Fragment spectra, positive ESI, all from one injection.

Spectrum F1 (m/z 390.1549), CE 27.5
> 149.0600   100% [C9H9O2+]
> 153.0548   84% [C8H9O3+]
> 195.0655   74% [C10H11O4+ (loss of C10H13NO3)]
> 390.1549   64% [C20H24NO7+ precursor]
> 344.1497   47% [C19H22NO5+ (loss of CH2O2)]
> 125.0601   35% [C7H9O2+]
> 150.0914   22% [C9H12NO+]
> 124.0761   16% [C7H10NO+]
> 93.0341   15% [C6H5O+]
> 111.0445   14% [C6H7O2+]
> 91.0549   13% [C7H7+]
> 119.0496   11% [C8H7O+]
> 124.0219   9%
> 147.0441   9% [C9H7O2+]
> 149.0841   8%
> 177.0547   8% [C10H9O3+]
> 165.0547   7% [C9H9O3+]
> 65.0394   6% [C5H5+]
> 121.0652   5% [C8H9O+]
> 70.0658   5% [C4H8N+]
> 142.0325   5%
> 72.0815   4% [C4H10N+]
> 137.0599   4% [C8H9O2+]
> 148.0763   4% [C9H10NO+]
> 85.0291   4% [C4H5O2+]
> 95.0496   4% [C6H7O+]
Assignment: Likely formula C20H23NO7 ([M+H]+, ion C20H24NO7+).

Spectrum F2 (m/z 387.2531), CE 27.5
> 387.2532   100% [C24H35O4+ precursor]
> 369.2427   64% [C24H33O3+ (loss of H2O)]
> 105.0704   29% [C8H9+]
> 91.0549   28% [C7H7+]
> 67.0551   27% [C5H7+]
> 81.0707   25% [C6H9+]
> 131.0859   25% [C10H11+]
> 93.0705   24% [C7H9+]
> 145.1014   21% [C11H13+]
> 79.0550   21% [C6H7+]
> 117.0703   20% [C9H9+]
> 143.0857   20% [C11H11+]
> 129.0702   20% [C10H9+]
> 119.0859   20% [C9H11+]
> 95.0861   19% [C7H11+]
> 351.2320   17% [C24H31O2+ (loss of 2 H2O)]
> 107.0860   16% [C8H11+]
> 81.0342   16% [C5H5O+]
> 157.1014   15% [C12H13+]
> 55.0552   15% [C4H7+]
> 133.1015   14% [C10H13+]
> 159.1173   14% [C12H15+]
> 69.0707   14% [C5H9+]
> 341.2478   14% [C23H33O2+ (loss of CH2O2)]
> 171.1170   12% [C13H15+]
> 169.1012   11% [C13H13+]
> 185.1327   10% [C14H17+]
> 95.0498   10% [C6H7O+]
> 173.1327   9% [C13H17+]
> 121.1016   9% [C9H13+]
> 327.2310   9%
> 155.0857   9% [C12H11+]
> 123.0445   9% [C7H7O2+]
> 109.1018   8% [C8H13+]
> 183.1171   8% [C14H15+]
> 133.0649   8% [C9H9O+]
Assignment: Ion formula C24H35O4+; adduct and structure open.

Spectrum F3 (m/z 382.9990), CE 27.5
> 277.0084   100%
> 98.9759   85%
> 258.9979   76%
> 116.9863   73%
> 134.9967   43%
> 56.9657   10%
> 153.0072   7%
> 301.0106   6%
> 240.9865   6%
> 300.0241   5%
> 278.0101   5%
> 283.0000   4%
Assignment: Unknown.

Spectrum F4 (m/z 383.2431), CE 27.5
> 67.0551   100% [C5H7+]
> 291.1953   77% [C18H27O3+ (loss of C3H8O3)]
> 109.1018   65% [C8H13+]
> 81.0707   60% [C6H9+]
> 91.0550   43% [C7H7+]
> 79.0551   43% [C6H7+]
> 365.2331   42% [C21H33O5+ (loss of H2O)]
> 93.0705   37% [C7H9+]
> 105.0706   34% [C8H9+]
> 55.0552   32% [C4H7+]
> 273.1851   30% [C18H25O2+ (loss of C3H10O4)]
> 119.0859   30% [C9H11+]
> 95.0862   27% [C7H11+]
> 133.1015   25% [C10H13+]
> 107.0861   25% [C8H11+]
> 383.2462   24% [C21H35O6+ precursor]
> 153.0549   22% [C8H9O3+]
> 83.0863   21% [C6H11+]
> 131.0856   18% [C10H11+]
> 69.0708   17% [C5H9+]
> 95.0495   16% [C6H7O+]
> 173.1183   16% [C9H17O3+]
> 57.0343   15% [C3H5O+]
> 121.1011   14% [C9H13+]
> 145.1014   14% [C11H13+]
> 117.0701   13% [C9H9+]
> 125.0962   12% [C8H13O+]
> 97.1016   12% [C7H13+]
> 219.1022   12%
> 123.0807   11% [C8H11O+]
> 149.0961   11% [C10H13O+]
> 109.0651   11% [C7H9O+]
> 135.0803   10% [C9H11O+]
> 151.1116   10% [C10H15O+]
> 83.0499   10% [C5H7O+]
> 55.0186   9% [C3H3O+]
Assignment: Ion formula C21H35O6+; adduct and structure open.

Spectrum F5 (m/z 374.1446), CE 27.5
> 91.0548   100% [C7H7+]
> 85.0291   42% [C4H5O2+]
> 127.0392   35% [C6H7O3+]
> 105.0187   31% [C3H5O4+]
> 87.0083   19% [C3H3O3+]
> 145.0496   15% [C6H9O4+]
> 97.0290   14% [C5H5O2+]
> 86.0970   14%
> 69.0344   13% [C4H5O+]
> 109.0287   13% [C6H5O2+]
> 81.0341   9% [C5H5O+]
> 231.0505   8% [C9H11O7+ (loss of C7H13NO2)]
> 159.0290   8% [C6H7O5+]
> 99.0445   6% [C5H7O2+]
> 70.0658   5%
Assignment: Ion formula C16H24NO9+; adduct and structure open. Likely class: Organooxygen compounds.

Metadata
Source given for the study: Pterocarpus macrocarpus
MS platform: Q Exactive
Project: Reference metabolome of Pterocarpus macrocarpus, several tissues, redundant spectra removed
